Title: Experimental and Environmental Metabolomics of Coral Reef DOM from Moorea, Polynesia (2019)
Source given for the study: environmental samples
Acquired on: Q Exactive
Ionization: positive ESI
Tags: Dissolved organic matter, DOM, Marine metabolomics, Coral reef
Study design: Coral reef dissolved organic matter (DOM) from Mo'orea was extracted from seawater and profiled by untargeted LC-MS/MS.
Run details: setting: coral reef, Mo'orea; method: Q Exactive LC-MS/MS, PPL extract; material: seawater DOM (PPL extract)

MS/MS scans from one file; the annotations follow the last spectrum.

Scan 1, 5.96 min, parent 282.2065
107.086 100 C8H11+
114.091 89 C6H12NO+
123.117 6 C9H15+
133.101 4
151.112 30 C10H15O+
153.091 8 C9H13O2+
169.122 22 C10H17O2+
219.138 2
220.142 6
282.207 8 precursor
Scan 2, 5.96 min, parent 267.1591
85.065 36 C5H9O+
93.070 32 C7H9+
95.086 32 C7H11+
99.044 34 C5H7O2+
107.086 49 C8H11+
109.065 37 C7H9O+
113.060 32 C6H9O2+
119.086 42 C9H11+
121.101 39 C9H13+
123.080 42 C8H11O+
131.086 32 C10H11+
133.101 38 C10H13+
137.096 35 C9H13O+
145.101 50 C11H13+
147.117 30 C11H15+
149.096 37 C10H13O+
161.096 43 C11H13O+
165.091 46 C10H13O2+
171.117 33 C13H15+ (C2H8O4 lost)
173.096 55 C12H13O+ (C3H10O3 lost)
179.107 31 C11H15O2+ (C4H8O2 lost)
189.127 55 C13H17O+ (C2H6O3 lost)
191.107 37 C12H15O2+ (C3H8O2 lost)
203.143 65 C14H19O+ (CH2O2 + H2O lost)
221.154 41 C14H21O2+ (CH2O2 lost)
231.138 94 C15H19O2+ (2 H2O lost)
249.112 83
249.149 100 C15H21O3+ (H2O lost)
Scan 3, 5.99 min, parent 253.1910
81.070 14 C6H9+
93.070 12 C7H9+
95.049 12 C6H7O+
95.086 23 C7H11+
96.081 38 C6H10N+
97.065 14 C6H9O+
99.080 20 C6H11O+
107.086 24 C8H11+
109.065 37 C7H9O+
109.101 13 C8H13+
114.091 14 C6H12NO+
119.086 16 C9H11+
121.101 21 C9H13+
123.080 52 C8H11O+
125.096 12 C8H13O+
127.075 14 C7H11O2+
133.101 14 C10H13+
137.096 15 C9H13O+
149.096 21 C10H13O+
163.112 39 C11H15O+ (C3H10N2O lost)
175.112 12 C12H15O+ (C2H10N2O lost)
175.148 13 C13H19+ (CH6N2O2 lost)
178.131 17
217.159 17
235.134 12
235.169 22
236.165 100 C14H22NO2+ (NH3 lost)
253.192 33 precursor
Scan 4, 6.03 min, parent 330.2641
79.054 3
83.086 10 C6H11+
84.081 6 C5H10N+
100.112 6 C6H14N+
102.091 12 C5H12NO+
105.070 5 C8H9+
107.086 14 C8H11+
109.065 6 C7H9O+
111.080 6 C7H11O+
114.128 6 C7H16N+
121.101 5 C9H13+
123.080 4
131.086 15 C10H11+
135.080 12 C9H11O+
149.096 22 C10H13O+
153.091 3
156.175 49 C10H22N+
157.086 3
167.107 16 C10H15O2+
174.185 7 C10H24NO+
183.102 4
201.112 93 C10H17O4+
263.128 4
267.139 5
277.008 5
295.019 8
295.154 3
330.264 100 precursor
Scan 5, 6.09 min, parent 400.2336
89.060 33 C4H9O2+
99.044 33 C5H7O2+
107.086 25 C8H11+
115.076 21 C6H11O2+
135.080 26 C9H11O+
165.091 37 C10H13O2+
205.122 26 C13H17O2+
245.117 20
273.185 20 C18H25O2+
275.165 21 C17H23O3+
283.170 31 C19H23O2+
293.176 31
301.144 24 C18H21O4+ (C2H13NO3 lost)
301.180 51 C19H25O3+ (CH9NO4 lost)
309.134 22
311.164 30 C20H23O3+ (H11NO4 lost)
319.154 35 C18H23O5+ (C2H11NO2 lost)
319.191 98 C19H27O4+ (CH7NO3 lost)
321.169 19 C18H25O5+ (C2H9NO2 lost)
329.175 56 C20H25O4+ (H9NO3 lost)
337.165 23 C18H25O6+ (C2H9NO lost)
339.181 28 C18H27O6+ (C2H7NO lost)
347.148 34
347.186 92 C20H27O5+ (2 H2O + NH3 lost)
365.158 54
365.197 100 C20H29O6+ (H2O + NH3 lost)
383.169 23
383.208 22 C20H31O7+ (NH3 lost)

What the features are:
1 (282.2065): Composition C16H28NO3+; not identified further.
2 (267.1591): Composition C15H23O4+; not identified further. Class: Prenol lipids.
3 (253.1910): Composition C14H25N2O2+; not identified further.
4 (330.2641): C18H36NO4+; most likely C18H35NO4 as [M+H]+. No structure assigned. Class: Fatty Acyls.
Structure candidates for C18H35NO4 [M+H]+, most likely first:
- CCCCN(CCCC)CCOC(=O)CCCCCCC(=O)O (in silico), p=0.10
- none of these, p=0.90
5 (400.2336): C20H34NO7+; most likely C20H30O7 as [M+NH4]+. No structure assigned.
